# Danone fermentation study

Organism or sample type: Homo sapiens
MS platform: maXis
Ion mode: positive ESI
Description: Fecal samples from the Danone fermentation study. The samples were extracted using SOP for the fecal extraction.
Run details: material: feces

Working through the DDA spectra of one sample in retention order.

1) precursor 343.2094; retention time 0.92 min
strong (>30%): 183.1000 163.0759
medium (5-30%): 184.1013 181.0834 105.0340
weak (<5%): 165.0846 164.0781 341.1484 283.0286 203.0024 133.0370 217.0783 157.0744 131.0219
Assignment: Composition C16H32NaO6+; not identified further.
Annotated peaks: 183.1000 C8H16NaO3+ | 181.0834 C8H14NaO3+ | 163.0759 C10H11O2+ | 105.0340 C7H5O+

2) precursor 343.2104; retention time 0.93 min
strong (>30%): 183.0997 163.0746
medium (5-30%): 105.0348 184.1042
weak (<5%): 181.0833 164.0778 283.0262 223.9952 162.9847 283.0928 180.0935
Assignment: Composition C16H32NaO6+; not identified further.
Annotated peaks: 183.0997 C8H16NaO3+ | 163.0746 C10H11O2+

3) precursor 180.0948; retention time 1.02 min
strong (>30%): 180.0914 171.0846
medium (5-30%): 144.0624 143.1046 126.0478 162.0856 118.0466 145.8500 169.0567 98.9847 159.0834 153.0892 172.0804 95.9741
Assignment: No annotation.

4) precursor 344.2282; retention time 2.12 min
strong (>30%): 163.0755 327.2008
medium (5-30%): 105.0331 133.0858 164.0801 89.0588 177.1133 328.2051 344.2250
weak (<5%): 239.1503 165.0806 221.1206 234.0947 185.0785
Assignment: [M+NH4]+ of C14H30O8: heptaethylene glycol, OCCOCCOCCOCCOCCOCCOCCO. Class: Organooxygen compounds.
Candidates for C14H30O8 [M+NH4]+, with the chance of each: heptaethylene glycol, OCCOCCOCCOCCOCCOCCOCCO, p=91% | not listed, p=9%
Annotated peaks: 344.2250 C14H34NO8+ precursor | 327.2008 C14H31O8+ | 163.0755 C10H11O2+ | 133.0858 C6H13O3+ | 105.0331 C7H5O+ | 89.0588 C4H9O2+

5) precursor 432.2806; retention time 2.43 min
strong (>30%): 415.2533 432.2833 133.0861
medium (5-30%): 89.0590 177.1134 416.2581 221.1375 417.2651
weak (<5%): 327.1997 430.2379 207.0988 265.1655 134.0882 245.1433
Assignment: Composition C18H42NO10+; not identified further. This ion alone may not settle the call.
Annotated peaks: 432.2833 C18H42NO10+ precursor | 415.2533 C18H39O10+ | 327.1997 C14H31O8+ | 221.1375 C10H21O5+ | 133.0861 C6H13O3+ | 89.0590 C4H9O2+

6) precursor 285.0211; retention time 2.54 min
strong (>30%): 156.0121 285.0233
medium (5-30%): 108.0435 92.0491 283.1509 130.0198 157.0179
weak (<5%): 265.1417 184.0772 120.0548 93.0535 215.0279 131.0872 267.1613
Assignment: Formula C10H9ClN4O2S, ion [M+H]+. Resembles Sulfachloropyridazine (Nc1ccc(S(=O)(=O)Nc2ccc(Cl)nn2)cc1) but not peak for peak; possibly an isomer. Ambiguous: Sulfaclozine (Nc1ccc(S(=O)(=O)Nc2cncc(Cl)n2)cc1) fits too. Class: Benzene and substituted derivatives.
Annotated peaks: 285.0233 C10H10ClN4O2S+ precursor | 156.0121 C6H6NO2S+ | 108.0435 C6H6NO+ | 92.0491 C6H6N+

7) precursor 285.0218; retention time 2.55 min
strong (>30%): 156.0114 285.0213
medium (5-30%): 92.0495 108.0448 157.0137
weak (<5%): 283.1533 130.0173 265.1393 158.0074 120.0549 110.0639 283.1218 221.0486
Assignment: Level 2: Sulfachloropyridazine | C10H9ClN4O2S | [M+H]+ | Nc1ccc(S(=O)(=O)Nc2ccc(Cl)nn2)cc1 Ambiguous: Sulfaclozine (Nc1ccc(S(=O)(=O)Nc2cncc(Cl)n2)cc1) fits too. (Benzene and substituted derivatives).
Annotated peaks: 285.0213 C10H10ClN4O2S+ precursor | 156.0114 C6H6NO2S+ | 130.0173 C4H5ClN3+ | 108.0448 C6H6NO+ | 92.0495 C6H6N+

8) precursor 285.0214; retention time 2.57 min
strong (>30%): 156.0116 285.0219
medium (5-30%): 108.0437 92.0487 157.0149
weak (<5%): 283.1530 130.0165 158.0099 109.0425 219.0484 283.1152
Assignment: [M+H]+ of C10H9ClN4O2S: Sulfachloropyridazine, Nc1ccc(S(=O)(=O)Nc2ccc(Cl)nn2)cc1. Class: Benzene and substituted derivatives.
Candidates for C10H9ClN4O2S [M+H]+, with the chance of each: Sulfachloropyridazine, Nc1ccc(S(=O)(=O)Nc2ccc(Cl)nn2)cc1, p=91% | Sulfaclozine, Nc1ccc(S(=O)(=O)Nc2cncc(Cl)n2)cc1, p=4% | not listed, p=5%
Annotated peaks: 285.0219 C10H10ClN4O2S+ precursor | 156.0116 C6H6NO2S+ | 108.0437 C6H6NO+ | 92.0487 C6H6N+

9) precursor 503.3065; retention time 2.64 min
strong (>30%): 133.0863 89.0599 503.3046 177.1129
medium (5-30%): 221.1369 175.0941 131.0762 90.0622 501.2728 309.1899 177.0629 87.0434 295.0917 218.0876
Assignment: [M+H]+ of C22H46O12: undecaethylene glycol, OCCOCCOCCOCCOCCOCCOCCOCCOCCOCCOCCO. Class: Organooxygen compounds.
Candidates for C22H46O12 [M+H]+, with the chance of each: undecaethylene glycol, OCCOCCOCCOCCOCCOCCOCCOCCOCCOCCOCCO, p=91% | not listed, p=9%
Annotated peaks: 503.3046 C22H47O12+ precursor | 309.1899 C14H29O7+ | 221.1369 C10H21O5+ | 177.1129 C8H17O4+ | 133.0863 C6H13O3+ | 89.0599 C4H9O2+ | 87.0434 C4H7O2+

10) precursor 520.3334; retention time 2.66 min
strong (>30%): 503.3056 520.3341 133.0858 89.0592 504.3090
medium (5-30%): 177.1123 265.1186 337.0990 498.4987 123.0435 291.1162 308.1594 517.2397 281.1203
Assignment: [M+NH4]+ of C22H46O12: undecaethylene glycol, OCCOCCOCCOCCOCCOCCOCCOCCOCCOCCOCCO. Class: Organooxygen compounds.
Candidates for C22H46O12 [M+NH4]+, with the chance of each: undecaethylene glycol, OCCOCCOCCOCCOCCOCCOCCOCCOCCOCCOCCO, p=90% | not listed, p=10%
Annotated peaks: 520.3341 C22H50NO12+ precursor | 503.3056 C22H47O12+ | 177.1123 C8H17O4+ | 133.0858 C6H13O3+ | 123.0435 C7H7O2+ | 89.0592 C4H9O2+

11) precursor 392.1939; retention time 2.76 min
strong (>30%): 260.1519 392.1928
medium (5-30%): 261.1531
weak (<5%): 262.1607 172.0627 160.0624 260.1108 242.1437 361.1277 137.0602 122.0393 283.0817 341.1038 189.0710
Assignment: Likely formula C18H25N5O5 ([M+H]+, ion C18H26N5O5+). Class: Purine nucleosides.
Candidates for C18H25N5O5 [M+H]+, with the chance of each: CCCCCC(O)c1cnc2c3ncn(C4OC(CO)C(O)C4O)c3ncn12 (in silico), p=19% | CCCCCC(O)C#Cc1nc(N)c2ncn(C3OC(CO)C(O)C3O)c2n1, p=12% | not listed, p=69%
Annotated peaks: 392.1928 C18H26N5O5+ precursor | 260.1519 C15H20N2O2+•

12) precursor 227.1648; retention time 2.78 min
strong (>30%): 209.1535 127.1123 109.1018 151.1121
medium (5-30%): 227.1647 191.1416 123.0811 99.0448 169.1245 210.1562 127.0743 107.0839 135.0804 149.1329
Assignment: Likely formula C13H22O3 ([M+H]+, ion C13H23O3+).
Candidates for C13H22O3 [M+H]+, with the chance of each: 6,6-dimethyl-2,5,10-undecanetrione, CC(=O)CCCC(C)(C)C(=O)CCC(C)=O, p=19% | not listed, p=81%
Annotated peaks: 227.1647 C13H23O3+ precursor | 209.1535 C13H21O2+ | 151.1121 C10H15O+ | 149.1329 C11H17+ | 127.1123 C8H15O+ | 127.0743 C7H11O2+ | 123.0811 C8H11O+ | 109.1018 C8H13+ | 99.0448 C5H7O2+

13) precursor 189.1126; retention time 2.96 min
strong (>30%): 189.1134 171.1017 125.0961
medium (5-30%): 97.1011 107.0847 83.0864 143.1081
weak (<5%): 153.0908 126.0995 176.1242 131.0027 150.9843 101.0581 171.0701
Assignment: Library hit: Azelaic acid; C9H16O4; [M+H]+; O=C(O)CCCCCCCC(=O)O. (Lipids and lipid-like molecules / Fatty Acyls).
Annotated peaks: 189.1134 C9H17O4+ precursor | 171.1017 C9H15O3+ | 153.0908 C9H13O2+ | 125.0961 C8H13O+ | 107.0847 C8H11+ | 97.1011 C7H13+ | 83.0864 C6H11+

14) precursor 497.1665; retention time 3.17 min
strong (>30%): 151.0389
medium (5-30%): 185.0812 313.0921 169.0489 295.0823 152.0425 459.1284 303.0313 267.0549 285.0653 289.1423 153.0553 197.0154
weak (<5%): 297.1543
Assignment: Likely formula C23H28O12 ([M+H]+, ion C23H29O12+). Class: Tannins.
Candidates for C23H28O12 [M+H]+, with the chance of each: COc1cc(C(=O)OCC2OC(Oc3cc(OC)c(OC)c(OC)c3)C(O)C(O)C2O)ccc1O, p=45% | not listed, p=55%
Annotated peaks: 313.0921 C14H17O8+ | 295.0823 C14H15O7+ | 289.1423 C17H21O4+ | 185.0812 C9H13O4+ | 169.0489 C8H9O4+ | 153.0553 C8H9O3+ | 151.0389 C8H7O3+

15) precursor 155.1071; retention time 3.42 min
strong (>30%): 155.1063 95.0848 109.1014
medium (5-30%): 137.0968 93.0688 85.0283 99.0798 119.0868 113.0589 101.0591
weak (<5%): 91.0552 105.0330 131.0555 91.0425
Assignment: Likely formula C9H14O2 ([M+H]+, ion C9H15O2+).
Candidates for C9H14O2 [M+H]+, with the chance of each: 5-pent-1-enyloxolan-2-one, CCCC=CC1CCC(=O)O1, p=13% | 5-(3-methylbut-1-enyl)oxolan-2-one, CC(C)C=CC1CCC(=O)O1, p=4% | not listed, p=83%
Annotated peaks: 155.1063 C9H15O2+ precursor | 137.0968 C9H13O+ | 113.0589 C6H9O2+ | 109.1014 C8H13+ | 101.0591 C5H9O2+ | 99.0798 C6H11O+ | 95.0848 C7H11+ | 93.0688 C7H9+ | 85.0283 C4H5O2+

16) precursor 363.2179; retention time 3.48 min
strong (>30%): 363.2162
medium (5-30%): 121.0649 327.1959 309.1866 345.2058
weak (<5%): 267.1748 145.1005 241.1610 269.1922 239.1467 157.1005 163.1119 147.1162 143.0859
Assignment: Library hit: Hydrocortisone; C21H30O5; [M+H]+; CC12CCC(=O)C=C1CCC1C2C(O)CC2(C)C1CCC2(O)C(=O)CO. Belongs to Lipids and lipid-like molecules > Steroids and steroid derivatives.
Annotated peaks: 363.2162 C21H31O5+ precursor | 345.2058 C21H29O4+ | 327.1959 C21H27O3+ | 267.1748 C19H23O+ | 163.1119 C11H15O+ | 157.1005 C12H13+ | 147.1162 C11H15+ | 145.1005 C11H13+ | 143.0859 C11H11+ | 121.0649 C8H9O+

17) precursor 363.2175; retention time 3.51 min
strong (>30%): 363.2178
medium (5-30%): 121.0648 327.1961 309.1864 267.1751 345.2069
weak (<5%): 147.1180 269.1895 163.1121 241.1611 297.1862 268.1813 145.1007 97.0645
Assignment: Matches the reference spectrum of Hydrocortisone. Formula C21H30O5, ion [M+H]+, structure CC12CCC(=O)C=C1CCC1C2C(O)CC2(C)C1CCC2(O)C(=O)CO. (Steroids and steroid derivatives).
Annotated peaks: 363.2178 C21H31O5+ precursor | 345.2069 C21H29O4+ | 327.1961 C21H27O3+ | 297.1862 C20H25O2+ | 269.1895 C19H25O+ | 268.1813 C19H24O+• | 267.1751 C19H23O+ | 163.1121 C11H15O+ | 145.1007 C11H13+ | 121.0648 C8H9O+ | 97.0645 C6H9O+

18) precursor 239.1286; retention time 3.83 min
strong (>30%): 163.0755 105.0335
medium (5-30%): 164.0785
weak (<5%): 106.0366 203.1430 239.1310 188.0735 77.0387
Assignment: Likely formula C13H18O4 ([M+H]+, ion C13H19O4+). Class: Benzene and substituted derivatives.
Candidates for C13H18O4 [M+H]+, with the chance of each: 1-(2-hydroxypropoxy)propan-2-yl benzoate, CC(O)COCC(C)OC(=O)c1ccccc1, p=30% | 3-(3-hydroxypropoxy)propyl benzoate, O=C(OCCCOCCCO)c1ccccc1, p=12% | 2-(2-hydroxypropoxy)propyl benzoate, CC(O)COC(C)COC(=O)c1ccccc1, p=6% | 1-(1-hydroxypropan-2-yloxy)propan-2-yl benzoate, CC(CO)OCC(C)OC(=O)c1ccccc1, p=6% | 2-(1-hydroxypropan-2-yloxy)propyl benzoate, CC(CO)OC(C)COC(=O)c1ccccc1, p=3% | not listed, p=43%
Annotated peaks: 163.0755 C10H11O2+ | 105.0335 C7H5O+

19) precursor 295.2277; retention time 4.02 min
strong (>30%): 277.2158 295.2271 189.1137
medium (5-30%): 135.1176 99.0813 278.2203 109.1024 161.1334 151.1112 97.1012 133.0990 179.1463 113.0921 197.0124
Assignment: Composition C18H31O3+; not identified further.
Annotated peaks: 277.2158 C18H29O2+ | 151.1112 C10H15O+ | 135.1176 C10H15+ | 99.0813 C6H11O+ | 97.1012 C7H13+

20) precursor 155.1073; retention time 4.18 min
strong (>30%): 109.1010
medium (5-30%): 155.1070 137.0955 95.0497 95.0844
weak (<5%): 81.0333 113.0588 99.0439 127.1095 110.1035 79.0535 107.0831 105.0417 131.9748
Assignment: Likely formula C9H14O2 ([M+H]+, ion C9H15O2+).
Candidates for C9H14O2 [M+H]+, with the chance of each: 2-nonen-4-olide, CCCCCC1C=CC(=O)O1, p=43% | 2-butan-2-yl-2,3-dihydropyran-6-one, CCC(C)C1CC=CC(=O)O1, p=5% | 2-butyl-3-methyl-2H-furan-5-one, CCCCC1OC(=O)C=C1C, p=3% | not listed, p=49%
Annotated peaks: 155.1070 C9H15O2+ precursor | 137.0955 C9H13O+ | 109.1010 C8H13+ | 95.0497 C6H7O+ | 81.0333 C5H5O+

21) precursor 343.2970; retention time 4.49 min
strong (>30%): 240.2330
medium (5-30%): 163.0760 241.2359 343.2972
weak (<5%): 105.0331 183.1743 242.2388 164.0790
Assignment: Composition C19H39N2O3+; not identified further. Class: Carboxylic acids and derivatives.
Annotated peaks: 343.2972 C19H39N2O3+ precursor | 240.2330 C15H30NO+ | 163.0760 C10H11O2+ | 105.0331 C7H5O+

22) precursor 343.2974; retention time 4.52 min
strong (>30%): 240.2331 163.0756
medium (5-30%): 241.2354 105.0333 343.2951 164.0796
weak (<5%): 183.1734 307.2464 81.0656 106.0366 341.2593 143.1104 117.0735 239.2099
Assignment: Composition C19H39N2O3+; not identified further. Class: Carboxylic acids and derivatives.
Annotated peaks: 343.2951 C19H39N2O3+ precursor | 240.2331 C15H30NO+ | 163.0756 C10H11O2+ | 105.0333 C7H5O+

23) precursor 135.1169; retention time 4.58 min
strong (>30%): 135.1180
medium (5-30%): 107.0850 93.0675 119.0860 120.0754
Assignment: Composition C10H15+; not identified further.
Candidates, with the chance of each: Carveol, C=C(C)C1CC=C(C)C(O)C1 as [M+H-H2O]+, p=16% | Durene, Cc1cc(C)c(C)cc1C as [M+H]+, p=4% | Prehnitene, Cc1ccc(C)c(C)c1C as [M+H]+, p=4% | Isodurene, Cc1cc(C)c(C)c(C)c1 as [M+H]+, p=3% | not listed, p=73%
Annotated peaks: 135.1180 C10H15+ precursor | 119.0860 C9H11+ | 107.0850 C8H11+

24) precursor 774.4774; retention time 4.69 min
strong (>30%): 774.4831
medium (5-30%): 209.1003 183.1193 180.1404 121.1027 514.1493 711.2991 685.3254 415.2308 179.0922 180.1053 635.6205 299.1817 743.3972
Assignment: No annotation.

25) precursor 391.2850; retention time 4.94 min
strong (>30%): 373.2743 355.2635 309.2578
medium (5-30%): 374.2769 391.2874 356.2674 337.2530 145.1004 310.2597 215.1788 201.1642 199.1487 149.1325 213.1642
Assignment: 12-Ketolithocholic acid, C24H38O4, [M+H]+, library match (level 2). SMILES CC(CCC(=O)O)C1CCC2C3CCC4CC(O)CCC4(C)C3CC(=O)C12C. (Steroids and steroid derivatives).
Annotated peaks: 391.2874 C24H39O4+ precursor | 373.2743 C24H37O3+ | 355.2635 C24H35O2+ | 337.2530 C24H33O+ | 309.2578 C23H33+ | 215.1788 C16H23+ | 213.1642 C16H21+ | 201.1642 C15H21+ | 199.1487 C15H19+ | 149.1325 C11H17+ | 145.1004 C11H13+

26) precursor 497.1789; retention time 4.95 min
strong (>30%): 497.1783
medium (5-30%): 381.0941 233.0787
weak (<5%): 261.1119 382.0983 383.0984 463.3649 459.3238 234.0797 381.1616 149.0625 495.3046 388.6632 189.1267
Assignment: Likely formula C25H30O9 ([M+Na]+, ion C25H30NaO9+). Class: Benzene and substituted derivatives.
Annotated peaks: 497.1783 C25H30NaO9+ precursor | 381.0941 C19H18NaO7+ | 261.1119 C15H17O4+ | 233.0787 C11H14NaO4+ | 189.1267 C13H17O+

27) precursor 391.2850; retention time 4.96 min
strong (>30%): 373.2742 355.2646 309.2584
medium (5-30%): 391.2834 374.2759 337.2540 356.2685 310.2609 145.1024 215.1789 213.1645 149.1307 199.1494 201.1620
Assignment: C24H38O4, [M+H]+: 12-Ketolithocholic acid or an isomer (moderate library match). C1(=O)CC2C(CCC3CC(O)CCC32C)C2CCC(C(C)CCC(=O)O)C12C. Belongs to Lipids and lipid-like molecules / Steroids and steroid derivatives.
Annotated peaks: 391.2834 C24H39O4+ precursor | 373.2742 C24H37O3+ | 355.2646 C24H35O2+ | 337.2540 C24H33O+ | 309.2584 C23H33+ | 215.1789 C16H23+ | 213.1645 C16H21+

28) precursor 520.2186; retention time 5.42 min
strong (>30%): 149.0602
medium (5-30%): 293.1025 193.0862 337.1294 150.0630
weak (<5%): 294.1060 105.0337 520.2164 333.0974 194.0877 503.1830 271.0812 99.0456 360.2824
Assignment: Likely formula C26H30O10 ([M+NH4]+, ion C26H34NO10+). Class: Benzene and substituted derivatives.
Candidates for C26H30O10 [M+NH4]+, with the chance of each: O=C(CCC(=O)OCCOCCOC(=O)c1ccccc1)OCCOCCOC(=O)c1ccccc1 (in silico), p=23% | not listed, p=77%
Annotated peaks: 520.2164 C26H34NO10+ precursor | 337.1294 C17H21O7+ | 293.1025 C15H17O6+ | 193.0862 C11H13O3+ | 149.0602 C9H9O2+ | 105.0337 C7H5O+

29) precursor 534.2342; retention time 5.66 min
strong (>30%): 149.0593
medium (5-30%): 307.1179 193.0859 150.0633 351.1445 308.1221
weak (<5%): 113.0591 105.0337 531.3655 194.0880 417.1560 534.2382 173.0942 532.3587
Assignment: Likely formula C27H32O10 ([M+NH4]+, ion C27H36NO10+). Class: Benzene and substituted derivatives.
Candidates for C27H32O10 [M+NH4]+, with the chance of each: O=C(CCCC(=O)OCCOCCOC(=O)c1ccccc1)OCCOCCOC(=O)c1ccccc1 (in silico), p=20% | not listed, p=80%
Annotated peaks: 534.2382 C27H36NO10+ precursor | 351.1445 C18H23O7+ | 307.1179 C16H19O6+ | 193.0859 C11H13O3+ | 149.0593 C9H9O2+ | 113.0591 C6H9O2+ | 105.0337 C7H5O+

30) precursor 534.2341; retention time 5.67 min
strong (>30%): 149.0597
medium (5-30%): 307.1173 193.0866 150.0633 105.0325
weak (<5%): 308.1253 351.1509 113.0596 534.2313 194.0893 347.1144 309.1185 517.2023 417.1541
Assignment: Likely formula C27H32O10 ([M+NH4]+, ion C27H36NO10+). Class: Benzene and substituted derivatives.
Candidates for C27H32O10 [M+NH4]+, with the chance of each: O=C(CCCC(=O)OCCOCCOC(=O)c1ccccc1)OCCOCCOC(=O)c1ccccc1 (in silico), p=20% | not listed, p=80%
Annotated peaks: 534.2313 C27H36NO10+ precursor | 307.1173 C16H19O6+ | 193.0866 C11H13O3+ | 149.0597 C9H9O2+ | 105.0325 C7H5O+

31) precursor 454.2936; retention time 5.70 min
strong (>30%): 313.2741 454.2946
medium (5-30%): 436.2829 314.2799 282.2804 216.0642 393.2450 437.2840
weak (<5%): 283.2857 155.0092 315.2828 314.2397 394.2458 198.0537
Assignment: Lipid: LPE 16:0 (C21H44NO7P, [M+H]+).
Annotated peaks: 454.2946 C21H45NO7P+ precursor | 436.2829 C21H43NO6P+ | 313.2741 C19H37O3+ | 282.2804 C18H36NO+

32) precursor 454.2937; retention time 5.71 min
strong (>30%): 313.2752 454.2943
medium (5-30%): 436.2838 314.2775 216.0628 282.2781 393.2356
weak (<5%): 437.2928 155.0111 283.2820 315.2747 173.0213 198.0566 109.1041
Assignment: Level 3: LPE 16:0 | C21H44NO7P | [M+H]+.
Annotated peaks: 454.2943 C21H45NO7P+ precursor | 436.2838 C21H43NO6P+ | 282.2781 C18H36NO+ | 216.0628 C5H15NO6P+

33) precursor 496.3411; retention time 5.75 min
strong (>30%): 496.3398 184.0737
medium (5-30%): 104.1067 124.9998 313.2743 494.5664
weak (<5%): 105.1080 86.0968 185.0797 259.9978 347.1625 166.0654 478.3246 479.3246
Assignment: Fragments are those of a lysophosphatidylcholine. Mass fits LPC 16:0, C24H50NO7P, as [M+H]+.
Annotated peaks: 496.3398 C24H51NO7P+ precursor | 313.2743 C19H37O3+ | 184.0737 C5H15NO4P+ | 166.0654 C12H8N+ | 124.9998 C2H6O4P+ | 104.1067 C5H14NO+ | 86.0968 C5H12N+
